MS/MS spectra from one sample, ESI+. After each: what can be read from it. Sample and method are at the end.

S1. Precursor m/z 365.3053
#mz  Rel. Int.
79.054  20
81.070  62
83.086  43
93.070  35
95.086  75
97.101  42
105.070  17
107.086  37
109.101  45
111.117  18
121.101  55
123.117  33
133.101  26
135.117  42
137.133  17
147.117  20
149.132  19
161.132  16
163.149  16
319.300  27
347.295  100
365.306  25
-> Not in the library, but it fragments like FA 20:2 offset by +56.0262 = +C3H4O. That gives C23H40O3 ([M+H]+). The scaffold is a hypothesis. Observed at 11.0 min.
Fragment ions: m/z 79.054 C6H7+ | m/z 81.070 C6H9+ | m/z 83.086 C6H11+ | m/z 93.070 C7H9+ | m/z 95.086 C7H11+ | m/z 97.101 C7H13+ | m/z 105.070 C8H9+ | m/z 107.086 C8H11+ | m/z 109.101 C8H13+ | m/z 111.117 C8H15+ | m/z 121.101 C9H13+ | m/z 123.117 C9H15+ | m/z 133.101 C10H13+ | m/z 135.117 C10H15+ | m/z 137.133 C10H17+ | m/z 147.117 C11H15+ | m/z 149.132 C11H17+ | m/z 161.132 C12H17+ | m/z 163.149 C12H19+ | m/z 347.295 C23H39O2+ | m/z 365.306 C23H41O3+ (precursor)

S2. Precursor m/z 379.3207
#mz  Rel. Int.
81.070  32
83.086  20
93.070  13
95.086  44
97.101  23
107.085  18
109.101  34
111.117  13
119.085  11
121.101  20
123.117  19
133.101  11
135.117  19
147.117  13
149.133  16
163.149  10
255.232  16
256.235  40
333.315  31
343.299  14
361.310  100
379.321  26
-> Ion formula C24H43O3+; adduct and structure open. Observed at 11.1 min.
Fragment ions: m/z 81.070 C6H9+ | m/z 83.086 C6H11+ | m/z 93.070 C7H9+ | m/z 95.086 C7H11+ | m/z 97.101 C7H13+ | m/z 107.085 C8H11+ | m/z 109.101 C8H13+ | m/z 111.117 C8H15+ | m/z 119.085 C9H11+ | m/z 121.101 C9H13+ | m/z 123.117 C9H15+ | m/z 133.101 C10H13+ | m/z 135.117 C10H15+ | m/z 147.117 C11H15+ | m/z 149.133 C11H17+ | m/z 163.149 C12H19+ | m/z 255.232 C16H31O2+ | m/z 333.315 C23H41O+ | m/z 343.299 C24H39O+ | m/z 361.310 C24H41O2+ | m/z 379.321 C24H43O3+ (precursor)

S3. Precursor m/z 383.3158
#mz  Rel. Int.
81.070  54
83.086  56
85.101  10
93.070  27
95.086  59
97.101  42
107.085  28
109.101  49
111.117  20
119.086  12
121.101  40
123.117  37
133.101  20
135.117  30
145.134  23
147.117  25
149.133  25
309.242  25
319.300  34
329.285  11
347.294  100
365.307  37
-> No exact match. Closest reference: Neodihydroprotolichesterinic acid, CC1C(=O)OC(CCCCCCCCCC(C)(C)C)C1C(=O)O ([M+H]+ 327.2530), shifted by +56.0626 (+C4H8). So [M+H]+ of C23H42O4. The scaffold is a hypothesis. Observed at 11.1 min.
Fragment ions: m/z 81.070 C6H9+ | m/z 83.086 C6H11+ | m/z 93.070 C7H9+ | m/z 95.086 C7H11+ | m/z 97.101 C7H13+ | m/z 107.085 C8H11+ | m/z 109.101 C8H13+ | m/z 111.117 C8H15+ | m/z 119.086 C9H11+ | m/z 121.101 C9H13+ | m/z 123.117 C9H15+ | m/z 133.101 C10H13+ | m/z 135.117 C10H15+ | m/z 147.117 C11H15+ | m/z 149.133 C11H17+ | m/z 309.242 C19H33O3+ | m/z 319.300 C22H39O+ | m/z 329.285 C23H37O+ | m/z 347.294 C23H39O2+

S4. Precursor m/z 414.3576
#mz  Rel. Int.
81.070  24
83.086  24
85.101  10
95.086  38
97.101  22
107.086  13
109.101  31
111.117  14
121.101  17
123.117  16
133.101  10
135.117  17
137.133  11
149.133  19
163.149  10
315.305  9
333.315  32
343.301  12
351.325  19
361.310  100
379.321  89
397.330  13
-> Ion formula C24H48NO4+; adduct and structure open. Observed at 11.1 min.
Fragment ions: m/z 81.070 C6H9+ | m/z 83.086 C6H11+ | m/z 85.101 C6H13+ | m/z 95.086 C7H11+ | m/z 97.101 C7H13+ | m/z 107.086 C8H11+ | m/z 109.101 C8H13+ | m/z 111.117 C8H15+ | m/z 121.101 C9H13+ | m/z 123.117 C9H15+ | m/z 133.101 C10H13+ | m/z 135.117 C10H15+ | m/z 137.133 C10H17+ | m/z 149.133 C11H17+ | m/z 163.149 C12H19+ | m/z 315.305 C23H39+ | m/z 333.315 C23H41O+ | m/z 351.325 C23H43O2+ | m/z 361.310 C24H41O2+ | m/z 379.321 C24H43O3+ | m/z 397.330 C24H45O4+

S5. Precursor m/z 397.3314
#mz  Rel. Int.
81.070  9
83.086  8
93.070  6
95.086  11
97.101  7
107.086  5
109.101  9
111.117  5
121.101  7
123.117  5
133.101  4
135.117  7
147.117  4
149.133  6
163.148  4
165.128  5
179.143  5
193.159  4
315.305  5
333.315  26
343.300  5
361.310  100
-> Level 3: related to FA 20:2, with +C4H8O2 (+88.0524 Da). Ion C24H45O4+, neutral C24H44O4. The scaffold is a hypothesis. Observed at 11.2 min.
Fragment ions: m/z 81.070 C6H9+ | m/z 93.070 C7H9+ | m/z 95.086 C7H11+ | m/z 97.101 C7H13+ | m/z 107.086 C8H11+ | m/z 109.101 C8H13+ | m/z 121.101 C9H13+ | m/z 123.117 C9H15+ | m/z 133.101 C10H13+ | m/z 135.117 C10H15+ | m/z 147.117 C11H15+ | m/z 149.133 C11H17+ | m/z 163.148 C12H19+ | m/z 361.310 C24H41O2+

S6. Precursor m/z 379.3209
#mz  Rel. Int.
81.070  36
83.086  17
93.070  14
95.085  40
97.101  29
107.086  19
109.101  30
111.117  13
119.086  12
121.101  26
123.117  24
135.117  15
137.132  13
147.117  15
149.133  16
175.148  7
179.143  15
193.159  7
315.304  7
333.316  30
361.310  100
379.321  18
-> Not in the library, but it fragments like FA 20:2 offset by +70.0419 = +C4H6O. That gives C24H42O3 ([M+H]+). Treat the relationship as a lead only. Observed at 11.2 min.
Fragment ions: m/z 81.070 C6H9+ | m/z 83.086 C6H11+ | m/z 93.070 C7H9+ | m/z 95.085 C7H11+ | m/z 97.101 C7H13+ | m/z 107.086 C8H11+ | m/z 109.101 C8H13+ | m/z 111.117 C8H15+ | m/z 119.086 C9H11+ | m/z 121.101 C9H13+ | m/z 123.117 C9H15+ | m/z 135.117 C10H15+ | m/z 137.132 C10H17+ | m/z 147.117 C11H15+ | m/z 149.133 C11H17+ | m/z 175.148 C13H19+ | m/z 179.143 C12H19O+ | m/z 193.159 C13H21O+ | m/z 361.310 C24H41O2+ | m/z 379.321 C24H43O3+ (precursor)

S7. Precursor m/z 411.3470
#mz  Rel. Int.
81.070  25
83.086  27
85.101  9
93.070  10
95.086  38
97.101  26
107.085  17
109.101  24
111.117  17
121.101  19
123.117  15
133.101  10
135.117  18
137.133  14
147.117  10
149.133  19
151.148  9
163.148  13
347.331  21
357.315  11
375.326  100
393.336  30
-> Ion formula C25H47O4+; adduct and structure open. Class: Fatty Acyls. Observed at 11.2 min.
Fragment ions: m/z 81.070 C6H9+ | m/z 83.086 C6H11+ | m/z 85.101 C6H13+ | m/z 93.070 C7H9+ | m/z 95.086 C7H11+ | m/z 97.101 C7H13+ | m/z 107.085 C8H11+ | m/z 109.101 C8H13+ | m/z 111.117 C8H15+ | m/z 121.101 C9H13+ | m/z 123.117 C9H15+ | m/z 133.101 C10H13+ | m/z 135.117 C10H15+ | m/z 137.133 C10H17+ | m/z 147.117 C11H15+ | m/z 149.133 C11H17+ | m/z 151.148 C11H19+ | m/z 163.148 C12H19+ | m/z 347.331 C24H43O+ | m/z 357.315 C25H41O+ | m/z 375.326 C25H43O2+ | m/z 393.336 C25H45O3+

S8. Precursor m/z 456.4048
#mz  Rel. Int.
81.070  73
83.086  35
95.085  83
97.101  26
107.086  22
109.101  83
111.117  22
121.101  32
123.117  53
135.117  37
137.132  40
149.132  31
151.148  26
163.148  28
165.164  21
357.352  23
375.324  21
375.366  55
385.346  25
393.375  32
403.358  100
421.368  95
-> Likely formula C27H50O4 ([M+NH4]+, ion C27H54NO4+). Observed at 11.2 min.
Fragment ions: m/z 81.070 C6H9+ | m/z 83.086 C6H11+ | m/z 95.085 C7H11+ | m/z 97.101 C7H13+ | m/z 107.086 C8H11+ | m/z 109.101 C8H13+ | m/z 111.117 C8H15+ | m/z 121.101 C9H13+ | m/z 123.117 C9H15+ | m/z 135.117 C10H15+ | m/z 137.132 C10H17+ | m/z 149.132 C11H17+ | m/z 151.148 C11H19+ | m/z 163.148 C12H19+ | m/z 165.164 C12H21+ | m/z 357.352 C26H45+ | m/z 385.346 C27H45O+ | m/z 403.358 C27H47O2+ | m/z 421.368 C27H49O3+

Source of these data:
Source given for the study: environmental samples
Mass spectrometer: Q Exactive
Sample: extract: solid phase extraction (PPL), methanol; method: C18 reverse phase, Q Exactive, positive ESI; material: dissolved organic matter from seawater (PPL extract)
Data set: Lab ETNP 2017 and 2018
MassIVE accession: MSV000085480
